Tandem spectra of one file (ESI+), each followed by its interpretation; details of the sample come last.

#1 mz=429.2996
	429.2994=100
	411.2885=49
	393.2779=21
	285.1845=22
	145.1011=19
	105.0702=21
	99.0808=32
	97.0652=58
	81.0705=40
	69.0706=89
Composition C27H41O4+; not identified further. Collision energy 27.5.
Peaks: 429.2994 precursor | 411.2885 C27H39O3+ (H2O lost) | 393.2779 C27H37O2+ (2 H2O lost) | 285.1845 C19H25O2+ | 145.1011 C11H13+ | 105.0702 C8H9+ | 99.0808 C6H11O+ | 97.0652 C6H9O+ | 81.0705 C6H9+ | 69.0706 C5H9+

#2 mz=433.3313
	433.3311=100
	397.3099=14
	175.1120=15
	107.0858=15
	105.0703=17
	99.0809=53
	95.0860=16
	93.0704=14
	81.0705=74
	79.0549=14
Composition C27H45O4+; not identified further. Collision energy 27.5.
Peaks: 433.3311 precursor | 397.3099 C27H41O2+ (2 H2O lost) | 175.1120 C12H15O+ | 107.0858 C8H11+ | 105.0703 C8H9+ | 99.0809 C6H11O+ | 95.0860 C7H11+ | 93.0704 C7H9+ | 81.0705 C6H9+ | 79.0549 C6H7+

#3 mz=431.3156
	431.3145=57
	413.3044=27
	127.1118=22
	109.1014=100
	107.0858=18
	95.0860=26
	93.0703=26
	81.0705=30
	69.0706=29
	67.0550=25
Composition C27H43O4+; not identified further. Collision energy 27.5.
Peaks: 431.3145 precursor | 413.3044 C27H41O3+ (H2O lost) | 127.1118 C8H15O+ | 109.1014 C8H13+ | 107.0858 C8H11+ | 95.0860 C7H11+ | 93.0703 C7H9+ | 81.0705 C6H9+ | 69.0706 C5H9+ | 67.0550 C5H7+

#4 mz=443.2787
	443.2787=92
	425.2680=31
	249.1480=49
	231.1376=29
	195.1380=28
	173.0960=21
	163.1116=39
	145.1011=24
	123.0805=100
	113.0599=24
Composition C27H39O5+; not identified further. Collision energy 27.5.
Peaks: 443.2787 precursor | 425.2680 C27H37O4+ (H2O lost) | 249.1480 C15H21O3+ | 231.1376 C15H19O2+ | 195.1380 C12H19O2+ | 173.0960 C12H13O+ | 163.1116 C11H15O+ | 145.1011 C11H13+ | 123.0805 C8H11O+ | 113.0599 C6H9O2+

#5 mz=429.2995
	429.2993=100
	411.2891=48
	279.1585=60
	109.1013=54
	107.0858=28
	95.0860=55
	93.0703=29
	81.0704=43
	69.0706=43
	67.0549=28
Composition C27H41O4+; not identified further. Collision energy 27.5.
Peaks: 429.2993 precursor | 411.2891 C27H39O3+ (H2O lost) | 279.1585 C16H23O4+ | 109.1013 C8H13+ | 107.0858 C8H11+ | 95.0860 C7H11+ | 93.0703 C7H9+ | 81.0704 C6H9+ | 69.0706 C5H9+ | 67.0549 C5H7+

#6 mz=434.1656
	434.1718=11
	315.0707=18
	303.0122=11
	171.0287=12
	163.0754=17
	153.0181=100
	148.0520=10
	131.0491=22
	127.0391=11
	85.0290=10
Ion C18H28NO11+, likely [M+NH4]+ of C18H24O11; structure open. Collision energy 27.5.
Peaks: 315.0707 C13H15O9+ | 171.0287 C7H7O5+ | 163.0754 C10H11O2+ | 153.0181 C7H5O4+ | 148.0520 C9H8O2+• | 131.0491 C9H7O+ | 127.0391 C6H7O3+ | 85.0290 C4H5O2+

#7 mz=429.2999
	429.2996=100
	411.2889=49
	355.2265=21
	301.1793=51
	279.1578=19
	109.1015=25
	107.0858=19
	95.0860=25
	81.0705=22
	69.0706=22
Composition C27H41O4+; not identified further. Collision energy 27.5.
Peaks: 429.2996 precursor | 411.2889 C27H39O3+ (H2O lost) | 355.2265 C23H31O3+ (C4H10O lost) | 301.1793 C19H25O3+ | 109.1015 C8H13+ | 107.0858 C8H11+ | 95.0860 C7H11+ | 81.0705 C6H9+ | 69.0706 C5H9+

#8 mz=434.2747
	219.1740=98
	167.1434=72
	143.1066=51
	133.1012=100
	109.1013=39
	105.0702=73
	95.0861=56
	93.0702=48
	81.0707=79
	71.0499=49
Ion C21H40NO8+, likely [M+NH4]+ of C21H36O8; structure open. Collision energy 27.5.
Peaks: 219.1740 C15H23O+ | 167.1434 C11H19O+ | 143.1066 C8H15O2+ | 133.1012 C10H13+ | 109.1013 C8H13+ | 105.0702 C8H9+ | 95.0861 C7H11+ | 93.0702 C7H9+ | 81.0707 C6H9+ | 71.0499 C4H7O+

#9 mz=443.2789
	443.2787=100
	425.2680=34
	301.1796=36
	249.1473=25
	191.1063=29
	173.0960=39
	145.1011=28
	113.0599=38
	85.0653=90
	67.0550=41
Composition C27H39O5+; not identified further. Collision energy 27.5.
Peaks: 443.2787 precursor | 425.2680 C27H37O4+ (H2O lost) | 301.1796 C19H25O3+ | 191.1063 C12H15O2+ | 173.0960 C12H13O+ | 145.1011 C11H13+ | 113.0599 C6H9O2+ | 85.0653 C5H9O+ | 67.0550 C5H7+

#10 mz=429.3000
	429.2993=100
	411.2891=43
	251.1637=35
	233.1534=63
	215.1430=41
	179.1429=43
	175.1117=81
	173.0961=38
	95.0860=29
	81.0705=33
Composition C27H41O4+; not identified further. Collision energy 27.5.
Peaks: 429.2993 precursor | 411.2891 C27H39O3+ (H2O lost) | 251.1637 C15H23O3+ | 233.1534 C15H21O2+ | 215.1430 C15H19O+ | 179.1429 C12H19O+ | 175.1117 C12H15O+ | 173.0961 C12H13O+ | 95.0860 C7H11+ | 81.0705 C6H9+

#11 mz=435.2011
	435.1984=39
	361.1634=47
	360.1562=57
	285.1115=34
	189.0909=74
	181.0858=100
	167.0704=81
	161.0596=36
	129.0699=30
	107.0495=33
Composition C23H31O8+; not identified further. Collision energy 27.5.
Peaks: 435.1984 precursor | 360.1562 C20H24O6+• | 285.1115 C17H17O4+ | 189.0909 C12H13O2+ | 181.0858 C10H13O3+ | 167.0704 C9H11O3+ | 161.0596 C10H9O2+ | 129.0699 C10H9+ | 107.0495 C7H7O+

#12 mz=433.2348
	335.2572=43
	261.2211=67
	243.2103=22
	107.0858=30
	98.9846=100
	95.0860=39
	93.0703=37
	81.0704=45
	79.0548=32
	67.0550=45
Ion C21H38O7P+, likely [M+H]+ of C21H37O7P; structure open. Collision energy 27.5.
Peaks: 335.2572 C21H35O3+ (H3PO4 lost) | 261.2211 C18H29O+ | 243.2103 C18H27+ | 107.0858 C8H11+ | 98.9846 H4O4P+ | 95.0860 C7H11+ | 93.0703 C7H9+ | 81.0704 C6H9+ | 79.0548 C6H7+ | 67.0550 C5H7+

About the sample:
Organism listed for the study: Stachyurus yunnanensis
Acquired on: Q Exactive
Study: Reference metabolome of Stachyurus yunnanensis, several tissues, redundant spectra removed
